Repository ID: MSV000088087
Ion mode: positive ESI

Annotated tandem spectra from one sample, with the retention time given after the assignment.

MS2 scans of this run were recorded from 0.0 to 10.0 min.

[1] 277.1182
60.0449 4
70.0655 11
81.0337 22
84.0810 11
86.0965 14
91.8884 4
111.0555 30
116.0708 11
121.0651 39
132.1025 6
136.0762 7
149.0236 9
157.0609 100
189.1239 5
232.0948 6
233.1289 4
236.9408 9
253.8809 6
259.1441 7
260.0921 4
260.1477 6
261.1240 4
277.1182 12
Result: Ion formula C14H17N2O4+; adduct and structure open. Elutes at 0.72 min.
Fragment ions: 277.1182 = C14H17N2O4+ (precursor) | 260.0921 = C14H14NO4+ loss of NH3 | 233.1289 = C13H17N2O2+ loss of CO2 | 157.0609 = C6H9N2O3+ | 149.0236 = C8H5O3+ | 136.0762 = C8H10NO+ | 121.0651 = C8H9O+ | 116.0708 = C5H10NO2+ | 111.0555 = C5H7N2O+ | 86.0965 = C5H12N+ | 84.0810 = C5H10N+ | 81.0337 = C5H5O+ | 70.0655 = C4H8N+ | 60.0449 = C2H6NO+

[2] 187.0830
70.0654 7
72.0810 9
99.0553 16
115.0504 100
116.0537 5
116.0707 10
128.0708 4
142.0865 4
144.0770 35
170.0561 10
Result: Likely formula C6H10N4O3 ([M+H]+, ion C6H11N4O3+). Elutes at 0.30 min.
Fragment ions: 170.0561 = C6H8N3O3+ loss of NH3 | 144.0770 = C5H10N3O2+ loss of HNCO | 116.0707 = C5H10NO2+ loss of CHN3O | 115.0504 = C4H7N2O2+ loss of C2H4N2O | 99.0553 = C4H7N2O+ loss of C2H4N2O2 | 72.0810 = C4H10N+ | 70.0654 = C4H8N+

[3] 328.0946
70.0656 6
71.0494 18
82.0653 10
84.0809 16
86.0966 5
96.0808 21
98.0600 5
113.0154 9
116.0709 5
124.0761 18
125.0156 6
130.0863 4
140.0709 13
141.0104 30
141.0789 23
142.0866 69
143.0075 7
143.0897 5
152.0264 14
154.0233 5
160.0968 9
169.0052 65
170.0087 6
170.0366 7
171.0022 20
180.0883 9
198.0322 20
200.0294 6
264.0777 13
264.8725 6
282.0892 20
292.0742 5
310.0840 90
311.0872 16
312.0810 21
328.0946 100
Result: Likely formula C15H18ClNO5 ([M+H]+, ion C15H19ClNO5+). Likely class: Carboxylic acids and derivatives. Elutes at 0.70 min.
Fragment ions: 328.0946 = C15H19ClNO5+ (precursor) | 310.0840 = C15H17ClNO4+ loss of H2O | 292.0742 = C15H15ClNO3+ loss of 2 H2O | 282.0892 = C14H17ClNO3+ loss of CH2O2 | 198.0322 = C9H9ClNO2+ | 170.0366 = C8H9ClNO+ | 169.0052 = C8H6ClO2+ | 160.0968 = C7H14NO3+ | 152.0264 = C8H7ClN+ | 142.0866 = C7H12NO2+ | 141.0104 = C7H6ClO+ | 140.0709 = C7H10NO2+ | 130.0863 = C6H12NO2+ | 125.0156 = C7H6Cl+ | 124.0761 = C7H10NO+ | 116.0709 = C5H10NO2+ | 113.0154 = C6H6Cl+ | 98.0600 = C5H8NO+ | 96.0808 = C6H10N+ | 86.0966 = C5H12N+ | 84.0809 = C5H10N+ | 82.0653 = C5H8N+ | 71.0494 = C4H7O+ | 70.0656 = C4H8N+

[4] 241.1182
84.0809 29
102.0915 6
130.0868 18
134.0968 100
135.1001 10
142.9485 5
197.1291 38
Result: Likely formula C11H16N2O4 ([M+H]+, ion C11H17N2O4+). Likely class: Carboxylic acids and derivatives. Elutes at 1.61 min.
Fragment ions: 197.1291 = C10H17N2O2+ loss of CO2 | 134.0968 = C9H12N+ | 130.0868 = C6H12NO2+ | 102.0915 = C5H12NO+ | 84.0809 = C5H10N+
Possible structures for C11H16N2O4 [M+H]+ (probability): NC(CCCCn1cccc1C(=O)O)C(=O)O (in silico), p=0.12 | other, p=0.88

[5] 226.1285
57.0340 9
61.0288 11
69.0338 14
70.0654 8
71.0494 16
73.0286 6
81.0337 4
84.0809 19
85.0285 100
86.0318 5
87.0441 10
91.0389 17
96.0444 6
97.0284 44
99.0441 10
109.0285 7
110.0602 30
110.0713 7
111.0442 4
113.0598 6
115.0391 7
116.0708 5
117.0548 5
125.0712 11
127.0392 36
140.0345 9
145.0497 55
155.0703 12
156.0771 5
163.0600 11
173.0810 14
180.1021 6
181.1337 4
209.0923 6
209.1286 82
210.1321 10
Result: Ion formula C8H20NO6+; adduct and structure open. Likely class: Organooxygen compounds. Elutes at 0.34 min.
Fragment ions: 173.0810 = C8H13O4+ loss of 2 H2O + NH3 | 163.0600 = C6H11O5+ loss of C2H9NO | 155.0703 = C8H11O3+ loss of H9NO3 | 145.0497 = C6H9O4+ loss of C2H11NO2 | 127.0392 = C6H7O3+ loss of C2H13NO3 | 117.0548 = C5H9O3+ | 115.0391 = C5H7O3+ | 113.0598 = C6H9O2+ | 111.0442 = C6H7O2+ | 109.0285 = C6H5O2+ | 99.0441 = C5H7O2+ | 97.0284 = C5H5O2+ | 91.0389 = C3H7O3+ | 87.0441 = C4H7O2+ | 85.0285 = C4H5O2+ | 81.0337 = C5H5O+ | 73.0286 = C3H5O2+ | 71.0494 = C4H7O+ | 69.0338 = C4H5O+ | 61.0288 = C2H5O2+ | 57.0340 = C3H5O+

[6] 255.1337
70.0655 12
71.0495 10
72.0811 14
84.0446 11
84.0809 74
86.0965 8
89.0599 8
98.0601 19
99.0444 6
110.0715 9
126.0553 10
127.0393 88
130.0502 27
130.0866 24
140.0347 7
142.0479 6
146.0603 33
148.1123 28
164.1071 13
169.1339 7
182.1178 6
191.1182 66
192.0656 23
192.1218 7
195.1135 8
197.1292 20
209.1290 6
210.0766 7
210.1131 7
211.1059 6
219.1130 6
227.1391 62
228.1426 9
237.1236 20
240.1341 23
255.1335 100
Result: Ion formula C12H19N2O4+; adduct and structure open. Likely class: Carboxylic acids and derivatives. Elutes at 0.66 min.
Fragment ions: 255.1335 = C12H19N2O4+ (precursor) | 237.1236 = C12H17N2O3+ loss of H2O | 227.1391 = C11H19N2O3+ loss of CO | 219.1130 = C12H15N2O2+ loss of 2 H2O | 210.1131 = C11H16NO3+ loss of CH3NO | 210.0766 = C10H12NO4+ loss of C2H7N | 209.1290 = C11H17N2O2+ loss of CH2O2 | 197.1292 = C10H17N2O2+ loss of C2H2O2 | 195.1135 = C10H15N2O2+ loss of C2H4O2 | 192.0656 = C10H10NO3+ loss of C2H9NO | 191.1182 = C11H15N2O+ loss of CH2O2 + H2O | 182.1178 = C10H16NO2+ loss of C2H3NO2 | 169.1339 = C9H17N2O+ loss of C3H2O3 | 164.1071 = C10H14NO+ loss of C2H5NO3 | 148.1123 = C10H14N+ | 146.0603 = C9H8NO+ | 140.0347 = C6H6NO3+ | 130.0866 = C6H12NO2+ | 130.0502 = C5H8NO3+ | 127.0393 = C6H7O3+ | 126.0553 = C6H8NO2+ | 99.0444 = C5H7O2+ | 98.0601 = C5H8NO+ | 89.0599 = C4H9O2+ | 86.0965 = C5H12N+ | 84.0809 = C5H10N+ | 84.0446 = C4H6NO+ | 72.0811 = C4H10N+ | 71.0495 = C4H7O+ | 70.0655 = C4H8N+

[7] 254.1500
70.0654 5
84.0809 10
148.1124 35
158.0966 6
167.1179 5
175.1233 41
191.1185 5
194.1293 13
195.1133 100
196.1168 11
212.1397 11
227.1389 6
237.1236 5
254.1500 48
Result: Tentative composition C12H20N3O3+. Elutes at 0.72 min.
Fragment ions: 254.1500 = C12H20N3O3+ (precursor) | 237.1236 = C12H17N2O3+ loss of NH3 | 227.1389 = C11H19N2O3+ loss of HCN | 212.1397 = C10H18N3O2+ loss of C2H2O | 195.1133 = C10H15N2O2+ loss of C2H5NO | 194.1293 = C10H16N3O+ loss of C2H4O2 | 191.1185 = C11H15N2O+ loss of CH5NO2 | 175.1233 = C11H15N2+ loss of CH5NO3 | 167.1179 = C9H15N2O+ loss of C3H5NO2 | 158.0966 = C11H12N+ loss of CH8N2O3 | 148.1124 = C10H14N+ | 84.0809 = C5H10N+ | 70.0654 = C4H8N+

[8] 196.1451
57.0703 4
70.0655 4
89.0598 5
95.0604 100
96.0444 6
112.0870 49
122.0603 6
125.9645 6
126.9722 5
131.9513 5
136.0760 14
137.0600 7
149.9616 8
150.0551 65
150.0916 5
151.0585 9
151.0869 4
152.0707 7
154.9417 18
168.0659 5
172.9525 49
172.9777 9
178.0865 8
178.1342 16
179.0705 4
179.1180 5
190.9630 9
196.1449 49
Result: Likely formula C10H17N3O ([M+H]+, ion C10H18N3O+). Likely class: Fatty Acyls. Elutes at 0.67 min.
Fragment ions: 196.1449 = C10H18N3O+ (precursor) | 179.1180 = C10H15N2O+ loss of NH3 | 178.1342 = C10H16N3+ loss of H2O | 151.0869 = C8H11N2O+ loss of C2H7N | 150.0916 = C9H12NO+ loss of CH6N2 | 136.0760 = C8H10NO+ loss of C2H8N2 | 122.0603 = C7H8NO+ loss of C3H10N2 | 112.0870 = C5H10N3+ loss of C5H8O | 96.0444 = C5H6NO+ | 95.0604 = C5H7N2+ | 70.0655 = C4H8N+ | 57.0703 = C4H9+

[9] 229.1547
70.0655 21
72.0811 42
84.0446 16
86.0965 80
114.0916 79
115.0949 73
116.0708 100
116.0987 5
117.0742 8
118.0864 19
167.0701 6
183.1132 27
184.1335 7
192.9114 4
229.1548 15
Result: Likely formula C11H20N2O3 ([M+H]+, ion C11H21N2O3+). Likely class: Carboxylic acids and derivatives. Elutes at 1.00 min.
Fragment ions: 229.1548 = C11H21N2O3+ (precursor) | 184.1335 = C10H18NO2+ loss of CH3NO | 183.1132 = C9H15N2O2+ loss of C2H6O | 118.0864 = C5H12NO2+ | 116.0708 = C5H10NO2+ | 114.0916 = C6H12NO+ | 86.0965 = C5H12N+ | 84.0446 = C4H6NO+ | 72.0811 = C4H10N+ | 70.0655 = C4H8N+
Possible structures for C11H20N2O3 [M+H]+ (probability): Leucylproline, CC(C)CC(N)C(=O)N1CCCC1C(=O)O, p=0.14 | H-Ile-Pro-OH, CCC(C)C(N)C(=O)N1CCCC1C(=O)O, p=0.03 | other, p=0.83

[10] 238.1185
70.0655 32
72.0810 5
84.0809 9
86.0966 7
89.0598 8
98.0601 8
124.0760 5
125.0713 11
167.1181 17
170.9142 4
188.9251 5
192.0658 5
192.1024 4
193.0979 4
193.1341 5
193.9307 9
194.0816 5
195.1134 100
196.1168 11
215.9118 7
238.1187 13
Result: Ion formula C11H16N3O3+; adduct and structure open. Elutes at 0.54 min.
Fragment ions: 238.1187 = C11H16N3O3+ (precursor) | 195.1134 = C10H15N2O2+ loss of HNCO | 194.0816 = C10H12NO3+ loss of CH4N2 | 193.0979 = C10H13N2O2+ loss of CH3NO | 192.0658 = C10H10NO3+ loss of CH6N2 | 167.1181 = C9H15N2O+ loss of C2HNO2 | 125.0713 = C6H9N2O+ | 124.0760 = C7H10NO+ | 98.0601 = C5H8NO+ | 86.0966 = C5H12N+ | 84.0809 = C5H10N+ | 72.0810 = C4H10N+ | 70.0655 = C4H8N+

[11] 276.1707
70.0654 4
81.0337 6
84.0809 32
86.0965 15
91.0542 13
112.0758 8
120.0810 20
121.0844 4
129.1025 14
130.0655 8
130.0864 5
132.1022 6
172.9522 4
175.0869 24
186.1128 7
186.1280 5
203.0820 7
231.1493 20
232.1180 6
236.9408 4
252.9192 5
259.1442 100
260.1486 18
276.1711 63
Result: Ion formula C15H22N3O2+; adduct and structure open. Likely class: Carboxylic acids and derivatives. Elutes at 0.64 min.
Fragment ions: 276.1711 = C15H22N3O2+ (precursor) | 259.1442 = C15H19N2O2+ loss of NH3 | 231.1493 = C14H19N2O+ loss of CH3NO | 203.0820 = C11H11N2O2+ loss of C4H11N | 186.1280 = C13H16N+ loss of C2H6N2O2 | 175.0869 = C10H11N2O+ | 132.1022 = C6H14NO2+ | 130.0864 = C6H12NO2+ | 130.0655 = C9H8N+ | 129.1025 = C6H13N2O+ | 120.0810 = C8H10N+ | 112.0758 = C6H10NO+ | 91.0542 = C7H7+ | 86.0965 = C5H12N+ | 84.0809 = C5H10N+ | 81.0337 = C5H5O+ | 70.0654 = C4H8N+
Possible structures for C15H21N3O2 [M+H]+ (probability): 3-(4-aminobutyl)-6-benzylpiperazine-2,5-dione, NCCCCC1NC(=O)C(Cc2ccccc2)NC1=O, p=0.41 | other, p=0.59

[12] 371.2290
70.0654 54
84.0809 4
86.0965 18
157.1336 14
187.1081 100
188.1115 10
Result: Likely formula C17H30N4O5 ([M+H]+, ion C17H31N4O5+). Likely class: Polypeptides. Elutes at 1.32 min.
Fragment ions: 187.1081 = C8H15N2O3+ | 157.1336 = C8H17N2O+ | 86.0965 = C5H12N+ | 84.0809 = C5H10N+ | 70.0654 = C4H8N+

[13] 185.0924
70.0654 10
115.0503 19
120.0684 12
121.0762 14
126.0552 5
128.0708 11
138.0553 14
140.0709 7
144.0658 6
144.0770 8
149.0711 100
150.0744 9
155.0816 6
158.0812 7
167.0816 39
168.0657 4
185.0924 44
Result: Likely formula C8H12N2O3 ([M+H]+, ion C8H13N2O3+). Elutes at 0.35 min.
Fragment ions: 185.0924 = C8H13N2O3+ (precursor) | 168.0657 = C8H10NO3+ loss of NH3 | 167.0816 = C8H11N2O2+ loss of H2O | 158.0812 = C7H12NO3+ loss of HCN | 155.0816 = C7H11N2O2+ loss of CH2O | 149.0711 = C8H9N2O+ loss of 2 H2O | 144.0658 = C6H10NO3+ loss of C2H3N | 140.0709 = C7H10NO2+ loss of CH3NO | 138.0553 = C7H8NO2+ loss of CH5NO | 128.0708 = C6H10NO2+ loss of C2H3NO | 126.0552 = C6H8NO2+ loss of C2H5NO | 121.0762 = C7H9N2+ loss of CH2O2 + H2O | 120.0684 = C7H8N2+• | 115.0503 = C4H7N2O2+ loss of C4H6O | 70.0654 = C4H8N+

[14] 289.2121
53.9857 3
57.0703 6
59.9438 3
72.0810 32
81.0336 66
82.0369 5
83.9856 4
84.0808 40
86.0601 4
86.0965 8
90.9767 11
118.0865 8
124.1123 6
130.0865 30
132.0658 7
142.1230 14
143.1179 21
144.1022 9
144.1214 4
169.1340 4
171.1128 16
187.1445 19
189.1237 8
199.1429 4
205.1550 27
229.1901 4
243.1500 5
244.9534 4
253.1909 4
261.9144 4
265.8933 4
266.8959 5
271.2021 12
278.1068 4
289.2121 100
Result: Likely formula C14H28N2O4 ([M+H]+, ion C14H29N2O4+). Elutes at 1.09 min.
Fragment ions: 289.2121 = C14H29N2O4+ (precursor) | 271.2021 = C14H27N2O3+ loss of H2O | 253.1909 = C14H25N2O2+ loss of 2 H2O | 205.1550 = C9H21N2O3+ loss of C5H8O | 189.1237 = C8H17N2O3+ | 187.1445 = C9H19N2O2+ | 171.1128 = C8H15N2O2+ | 169.1340 = C9H17N2O+ | 144.1022 = C7H14NO2+ | 143.1179 = C7H15N2O+ | 142.1230 = C8H16NO+ | 132.0658 = C5H10NO3+ | 130.0865 = C6H12NO2+ | 124.1123 = C8H14N+ | 118.0865 = C5H12NO2+ | 86.0965 = C5H12N+ | 86.0601 = C4H8NO+ | 84.0808 = C5H10N+ | 81.0336 = C5H5O+ | 72.0810 = C4H10N+ | 57.0703 = C4H9+

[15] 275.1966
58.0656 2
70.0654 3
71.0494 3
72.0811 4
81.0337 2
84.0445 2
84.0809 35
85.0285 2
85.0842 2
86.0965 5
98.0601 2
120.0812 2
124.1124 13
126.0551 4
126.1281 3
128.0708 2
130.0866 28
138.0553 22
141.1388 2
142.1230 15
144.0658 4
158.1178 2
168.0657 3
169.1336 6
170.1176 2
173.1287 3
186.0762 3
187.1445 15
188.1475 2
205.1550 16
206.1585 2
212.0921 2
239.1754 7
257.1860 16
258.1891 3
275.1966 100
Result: Likely formula C13H26N2O4 ([M+H]+, ion C13H27N2O4+). Likely class: Carboxylic acids and derivatives. Elutes at 0.49 min.
Fragment ions: 275.1966 = C13H27N2O4+ (precursor) | 257.1860 = C13H25N2O3+ loss of H2O | 239.1754 = C13H23N2O2+ loss of 2 H2O | 205.1550 = C9H21N2O3+ loss of C4H6O | 187.1445 = C9H19N2O2+ loss of C4H8O2 | 173.1287 = C8H17N2O2+ | 170.1176 = C9H16NO2+ | 169.1336 = C9H17N2O+ | 158.1178 = C8H16NO2+ | 144.0658 = C6H10NO3+ | 142.1230 = C8H16NO+ | 141.1388 = C8H17N2+ | 138.0553 = C7H8NO2+ | 130.0866 = C6H12NO2+ | 128.0708 = C6H10NO2+ | 126.1281 = C8H16N+ | 126.0551 = C6H8NO2+ | 124.1124 = C8H14N+ | 120.0812 = C8H10N+ | 98.0601 = C5H8NO+ | 86.0965 = C5H12N+ | 85.0285 = C4H5O2+ | 84.0809 = C5H10N+ | 84.0445 = C4H6NO+ | 81.0337 = C5H5O+ | 72.0811 = C4H10N+ | 71.0494 = C4H7O+ | 70.0654 = C4H8N+ | 58.0656 = C3H8N+
Possible structures for C13H26N2O4 [M+H]+ (probability): CCCC(=O)NC(CCCCNCC(C)O)C(=O)O (in silico), p=0.13 | other, p=0.87

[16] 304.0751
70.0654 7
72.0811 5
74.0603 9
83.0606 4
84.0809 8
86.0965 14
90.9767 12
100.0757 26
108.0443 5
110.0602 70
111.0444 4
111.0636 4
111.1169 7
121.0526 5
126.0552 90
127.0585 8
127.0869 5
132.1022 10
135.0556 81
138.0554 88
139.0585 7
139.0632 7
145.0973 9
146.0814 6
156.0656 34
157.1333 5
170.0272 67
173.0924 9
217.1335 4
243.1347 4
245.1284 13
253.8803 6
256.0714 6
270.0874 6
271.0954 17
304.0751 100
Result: Likely formula C14H13N3O3S ([M+H]+, ion C14H14N3O3S+). Elutes at 1.03 min.
Fragment ions: 304.0751 = C14H14N3O3S+ (precursor) | 271.0954 = C14H13N3O3+• | 270.0874 = C14H12N3O3+ loss of H2S | 256.0714 = C13H10N3O3+ loss of CH4S | 170.0272 = C7H8NO2S+ | 156.0656 = C7H10NO3+ | 138.0554 = C7H8NO2+ | 135.0556 = C7H7N2O+ | 126.0552 = C6H8NO2+ | 111.0444 = C6H7O2+ | 110.0602 = C6H8NO+ | 108.0443 = C6H6NO+ | 83.0606 = C4H7N2+ | 74.0603 = C3H8NO+ | 70.0654 = C4H8N+

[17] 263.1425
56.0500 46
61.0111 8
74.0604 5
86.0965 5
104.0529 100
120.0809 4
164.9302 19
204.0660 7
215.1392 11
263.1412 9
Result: Likely formula C11H22N2O3S ([M+H]+, ion C11H23N2O3S+). Likely class: Carboxylic acids and derivatives. Elutes at 1.82 min.
Fragment ions: 263.1412 = C11H23N2O3S+ (precursor) | 215.1392 = C10H19N2O3+ loss of CH4S | 120.0809 = C8H10N+ | 104.0529 = C4H10NS+ | 86.0965 = C5H12N+ | 74.0604 = C3H8NO+ | 61.0111 = C2H5S+ | 56.0500 = C3H6N+
Possible structures for C11H22N2O3S [M+H]+ (probability): methionylisoleucine, CCC(C)C(NC(=O)C(N)CCSC)C(=O)O, p=0.30 | Met-Leu, CSCCC(N)C(=O)NC(CC(C)C)C(=O)O, p=0.17 | other, p=0.53

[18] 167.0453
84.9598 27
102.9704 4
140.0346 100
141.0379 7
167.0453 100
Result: Likely formula C7H6N2O3 ([M+H]+, ion C7H7N2O3+). Likely class: Pyridines and derivatives. Elutes at 0.77 min.
Fragment ions: 167.0453 = C7H7N2O3+ (precursor) | 140.0346 = C6H6NO3+ loss of HCN
Possible structures for C7H6N2O3 [M+H]+ (probability): 6-carbamoylpyridine-2-carboxylic acid, NC(=O)c1cccc(C(=O)O)n1, p=0.12 | 2-carbamoylpyridine-4-carboxylic acid, NC(=O)c1cc(C(=O)O)ccn1, p=0.08 | other, p=0.80
